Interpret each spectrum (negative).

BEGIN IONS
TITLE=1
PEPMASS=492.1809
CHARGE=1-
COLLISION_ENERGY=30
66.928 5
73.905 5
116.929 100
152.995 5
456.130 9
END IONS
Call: Unassigned. Elutes at 5.2 min.

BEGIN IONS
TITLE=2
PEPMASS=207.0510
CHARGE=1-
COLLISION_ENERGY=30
59.014 35 C2H3O2-
73.029 80 C3H5O2-
118.895 26
125.874 54
127.870 92
133.051 13 C5H9O4- loss of C2H2O3
161.046 100 C6H9O5- loss of CH2O2
162.839 28
163.846 17
END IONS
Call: Ion formula C7H11O7-; adduct and structure open. Elutes at 5.2 min.

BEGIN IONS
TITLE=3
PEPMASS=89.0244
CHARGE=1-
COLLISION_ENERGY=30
41.003 1 C2HO- loss of CH4O2
43.019 14 C2H3O- loss of CH2O2
59.014 2 C2H3O2- loss of CH2O
71.014 1 C3H3O2- loss of H2O
87.009 1
89.024 100 precursor
END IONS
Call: Ion formula C3H5O3-; adduct and structure open. Elutes at 5.2 min.

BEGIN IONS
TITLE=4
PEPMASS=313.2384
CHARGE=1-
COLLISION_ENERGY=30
100.934 3
171.103 4 C9H15O3-
183.139 2 C11H19O2-
185.118 8 C10H17O3-
201.113 3 C10H17O4-
213.150 2 C12H21O3-
215.129 2 C11H19O4- loss of C7H14
277.217 6 C18H29O2- loss of 2 H2O
295.228 9 C18H31O3- loss of H2O
313.238 100 precursor
END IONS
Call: Ion formula C18H33O4-; adduct and structure open. Elutes at 5.2 min.

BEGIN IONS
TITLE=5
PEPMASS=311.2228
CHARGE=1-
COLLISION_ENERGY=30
293.212 100 C18H29O3- loss of H2O
311.223 83 precursor
END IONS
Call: Ion formula C18H31O4-; adduct and structure open. Class: Fatty Acyls. Elutes at 5.2 min.

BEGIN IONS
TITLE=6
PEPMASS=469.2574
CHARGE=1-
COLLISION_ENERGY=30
152.996 9 C3H6O5P-
241.217 100 C15H29O2-
469.254 6 precursor
END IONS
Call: lysophosphatidylglycerol; LPG 15:0; C21H43O9P; [M-H]-. The spectrum gives chain length, not branching or attachment site. Elutes at 5.2 min.

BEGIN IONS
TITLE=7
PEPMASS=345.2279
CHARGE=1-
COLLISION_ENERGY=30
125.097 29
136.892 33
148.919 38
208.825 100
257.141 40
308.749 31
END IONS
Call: Unknown. Elutes at 5.2 min.

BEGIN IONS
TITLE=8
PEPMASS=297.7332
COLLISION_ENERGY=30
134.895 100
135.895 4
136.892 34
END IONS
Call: Unknown. Elutes at 5.3 min.

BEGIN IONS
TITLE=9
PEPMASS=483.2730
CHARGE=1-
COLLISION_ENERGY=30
152.996 8 C3H6O5P-
255.233 100 C16H31O2-
483.273 6 precursor
END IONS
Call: lysophosphatidylglycerol; LPG 16:0; C22H45O9P; [M-H]-. Elutes at 5.3 min.

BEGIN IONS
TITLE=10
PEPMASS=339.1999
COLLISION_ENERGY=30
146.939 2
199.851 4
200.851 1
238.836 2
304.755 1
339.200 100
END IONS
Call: Not annotated. Elutes at 5.3 min.

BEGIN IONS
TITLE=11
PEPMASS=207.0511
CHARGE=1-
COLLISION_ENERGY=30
59.014 24 C2H3O2-
73.029 63 C3H5O2-
116.879 5
118.895 23
125.873 44
127.870 72
133.051 15 C5H9O4- loss of C2H2O3
161.046 100 C6H9O5- loss of CH2O2
162.839 20
163.847 31
END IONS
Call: Ion formula C7H11O7-; adduct and structure open. Elutes at 5.3 min.

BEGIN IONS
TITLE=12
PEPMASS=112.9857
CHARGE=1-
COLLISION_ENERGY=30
41.999 11
44.998 100 CHO2- loss of CHNaO2
57.035 6
68.996 96 CH2NaO2- loss of CO2
69.035 6
85.030 29
112.986 30 precursor
END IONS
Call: Ion formula C2H2NaO4-; adduct and structure open. Another ion of the same compound would help confirm this. Elutes at 5.3 min.

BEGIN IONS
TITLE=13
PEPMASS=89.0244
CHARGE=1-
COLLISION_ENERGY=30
41.003 2 C2HO- loss of CH4O2
43.019 13 C2H3O- loss of CH2O2
59.014 1 C2H3O2- loss of CH2O
71.014 1 C3H3O2- loss of H2O
87.009 1
89.024 100 precursor
END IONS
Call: Ion formula C3H5O3-; adduct and structure open. Elutes at 5.3 min.

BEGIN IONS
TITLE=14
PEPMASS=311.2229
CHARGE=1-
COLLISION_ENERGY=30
171.103 5 C9H15O3-
185.118 3 C10H17O3-
197.119 5 C11H17O3-
199.134 3 C11H19O3-
199.851 7
211.134 8 C12H19O3-
223.207 5 C15H27O- loss of C3H4O3
275.202 3 C18H27O2- loss of 2 H2O
293.212 32 C18H29O3- loss of H2O
311.223 100 precursor
END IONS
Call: Ion formula C18H31O4-; adduct and structure open. Elutes at 5.3 min.

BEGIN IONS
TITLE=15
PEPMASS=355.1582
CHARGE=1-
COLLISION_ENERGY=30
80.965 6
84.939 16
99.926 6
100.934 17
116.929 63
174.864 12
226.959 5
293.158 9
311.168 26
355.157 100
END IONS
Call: Not annotated. Elutes at 5.3 min.

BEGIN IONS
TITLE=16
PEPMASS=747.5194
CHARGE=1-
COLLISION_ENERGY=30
152.996 14 C3H6O5P-
253.218 4 C16H29O2-
255.233 100 C16H31O2-
256.236 5
271.227 5 C16H31O3-
279.233 4 C18H31O2-
280.237 4
281.249 96 C18H33O2-
283.265 4 C18H35O2-
747.518 14 precursor
END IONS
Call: Head-group and chain ions give phosphatidylglycerol (or its isomer BMP): PG 16:0_18:1, C40H77O10P, [M-H]-. Chain lengths come from the fragments; sn-positions and double-bond positions are open. Elutes at 5.3 min.

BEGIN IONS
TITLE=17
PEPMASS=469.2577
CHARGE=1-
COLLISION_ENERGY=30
152.996 10 C3H6O5P-
241.217 100 C15H29O2-
255.233 5
469.256 7 precursor
END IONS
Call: [M-H]- of LPG 15:0, C21H43O9P (rule-based lipid annotation). The spectrum gives chain length, not branching or attachment site. Elutes at 5.3 min.

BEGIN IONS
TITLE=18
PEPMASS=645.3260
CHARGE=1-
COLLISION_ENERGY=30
78.959 15 O3P-
152.996 31 C3H6O5P-
171.006 82 C3H8O6P-
378.268 6
553.278 28 C25H46O11P- loss of C3H8O3
645.326 100 precursor
END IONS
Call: C28H54O14P- fits the precursor and fragments; [M-H]- of C28H55O14P. Structure not assigned. Elutes at 5.3 min.

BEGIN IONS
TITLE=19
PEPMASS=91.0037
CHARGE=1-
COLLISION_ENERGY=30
44.998 100 CHO2- loss of CH2O2
END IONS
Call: Ion formula C2H3O4-; adduct and structure open. Elutes at 5.3 min.

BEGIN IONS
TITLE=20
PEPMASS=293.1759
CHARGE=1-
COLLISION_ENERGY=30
71.014 9 C3H3O2-
132.900 6
134.895 12
193.160 10 C13H21O-
199.851 9
220.147 34 C14H20O2-•
221.155 89 C14H21O2- loss of C3H4O2
236.105 100 C13H16O4-•
249.186 6 C16H25O2- loss of CO2
293.177 17 precursor
END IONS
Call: Level 4: C17H25O4-. Elutes at 5.3 min.

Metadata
Organism or sample type: Lacticaseibacillus casei
Mass spectrometer: Thermo Orbitrap Exploris 120
Preparation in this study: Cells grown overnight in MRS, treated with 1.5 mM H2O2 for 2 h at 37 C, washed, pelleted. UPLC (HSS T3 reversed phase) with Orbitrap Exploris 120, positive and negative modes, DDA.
Medium: MRS
Treatment: hydrogen peroxide oxidative stress
Material: bacterial cells
Method: negative ion mode, reversed phase
Dose: 1.5 mM
Time: 2 hours
Genotype: wild type
Project: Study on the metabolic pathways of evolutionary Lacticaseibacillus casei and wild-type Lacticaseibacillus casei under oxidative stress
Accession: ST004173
